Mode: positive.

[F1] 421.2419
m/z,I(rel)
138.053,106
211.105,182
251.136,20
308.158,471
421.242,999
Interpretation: C19H34N4NaO5+; most likely C19H34N4O5 as [M+Na]+. No structure assigned. Eluted at 86 s.
Fragment ions: 421.242 = C19H34N4NaO5+ (precursor); 308.158 = C13H23N3NaO4+; 211.105 = C8H16N2NaO3+; 138.053 = C5H9NNaO2+
Chance of each structure for C19H34N4O5 [M+Na]+: CCC(C)C(NC(=O)C1CCCN1C(=O)C(NC(=O)C(C)N)C(C)C)C(=O)O (0.06); CCC(C)C(N)C(=O)NCC(=O)N1CCCC1C(=O)NC(CC(C)C)C(=O)O (in silico) (0.03); CCC(C)C(N)C(=O)NCC(=O)N1CCCC1C(=O)NC(C(=O)O)C(C)CC (in silico) (0.03); other (0.88)

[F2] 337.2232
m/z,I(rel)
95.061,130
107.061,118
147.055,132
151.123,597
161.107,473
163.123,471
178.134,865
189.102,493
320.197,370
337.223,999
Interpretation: C17H29N4O3+; most likely C17H28N4O3 as [M+H]+. No structure assigned. Eluted at 86 s.
Fragment ions: 337.223 = C17H29N4O3+ (precursor); 320.197 = C17H26N3O3+ loss of NH3; 189.102 = C11H13N2O+; 178.134 = C10H16N3+; 163.123 = C10H15N2+; 161.107 = C10H13N2+; 151.123 = C9H15N2+; 147.055 = C8H7N2O+; 107.061 = C6H7N2+; 95.061 = C5H7N2+

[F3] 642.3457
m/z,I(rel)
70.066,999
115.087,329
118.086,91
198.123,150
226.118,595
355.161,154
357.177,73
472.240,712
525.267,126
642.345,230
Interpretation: C28H48N7O10+; most likely C28H47N7O10 as [M+H]+. No structure assigned. Eluted at 86 s.
Fragment ions: 642.345 = C28H48N7O10+ (precursor); 525.267 = C23H37N6O8+; 472.240 = C20H34N5O8+; 357.177 = C15H25N4O6+; 226.118 = C10H16N3O3+; 198.123 = C9H16N3O2+; 118.086 = C5H12NO2+; 115.087 = C5H11N2O+; 70.066 = C4H8N+

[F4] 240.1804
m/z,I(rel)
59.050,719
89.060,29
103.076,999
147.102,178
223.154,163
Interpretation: [M+NH4]+ of C10H22O5: Tetraglyme, COCCOCCOCCOCCOC. Eluted at 86 s.
Fragment ions: 223.154 = C10H23O5+ loss of NH3; 147.102 = C7H15O3+ (*CCOCCOCCOC); 103.076 = C5H11O2+ (*CCOCCOC); 59.050 = C3H7O+
Chance of each structure for C10H22O5 [M+NH4]+: Tetraglyme, COCCOCCOCCOCCOC (0.99); other (0.01)

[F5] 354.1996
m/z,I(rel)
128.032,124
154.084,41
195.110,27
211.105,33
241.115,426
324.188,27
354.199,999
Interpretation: C15H29N3NaO5+; most likely C15H29N3O5 as [M+Na]+. No structure assigned. Eluted at 87 s.
Fragment ions: 354.199 = C15H29N3NaO5+ (precursor); 241.115 = C9H18N2NaO4+; 211.105 = C8H16N2NaO3+; 195.110 = C8H16N2NaO2+; 154.084 = C6H13NNaO2+; 128.032 = C3H7NNaO3+
Chance of each structure for C15H29N3O5 [M+Na]+: Ile-Ser-Ile, CCC(C)C(N)C(=O)NC(CO)C(=O)NC(C(=O)O)C(C)CC (0.12); other (0.88)

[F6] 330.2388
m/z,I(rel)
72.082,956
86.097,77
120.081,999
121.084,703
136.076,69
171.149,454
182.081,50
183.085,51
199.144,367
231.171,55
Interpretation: C16H32N3O4+; most likely C16H31N3O4 as [M+H]+. No structure assigned. Eluted at 87 s.
Fragment ions: 231.171 = C11H23N2O3+ loss of C5H9NO; 199.144 = C10H19N2O2+; 171.149 = C9H19N2O+; 136.076 = C8H10NO+; 120.081 = C8H10N+; 86.097 = C5H12N+; 72.082 = C4H10N+

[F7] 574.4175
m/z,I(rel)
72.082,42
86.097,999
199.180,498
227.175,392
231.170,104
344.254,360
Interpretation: Unknown. Eluted at 90 s.

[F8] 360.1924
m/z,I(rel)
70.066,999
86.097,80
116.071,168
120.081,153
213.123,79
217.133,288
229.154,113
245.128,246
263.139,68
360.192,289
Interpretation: The ion is C19H26N3O4+. Likely class: Polypeptides. Possibly formed in the source. Eluted at 91 s.
Fragment ions: 360.192 = C19H26N3O4+ (precursor); 263.139 = C14H19N2O3+ loss of C5H7NO; 245.128 = C14H17N2O2+; 229.154 = C11H21N2O3+; 217.133 = C13H17N2O+; 213.123 = C10H17N2O3+; 120.081 = C8H10N+; 116.071 = C5H10NO2+; 86.097 = C5H12N+; 70.066 = C4H8N+

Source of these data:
Organism or sample type: Pseudomonas aeruginosa
Mass spectrometer: Q Exactive Focus
Preparation in this study: UHPLC-HRMS on a Q Exactive Focus in positive ionisation mode.
Study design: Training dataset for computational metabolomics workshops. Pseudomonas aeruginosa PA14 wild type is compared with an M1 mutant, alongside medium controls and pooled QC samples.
Method: UHPLC-HRMS Q Exactive Focus positive mode
Genotype: wild type
Strain: PA14
Dataset: PA M1 PA14 dataset workshop material
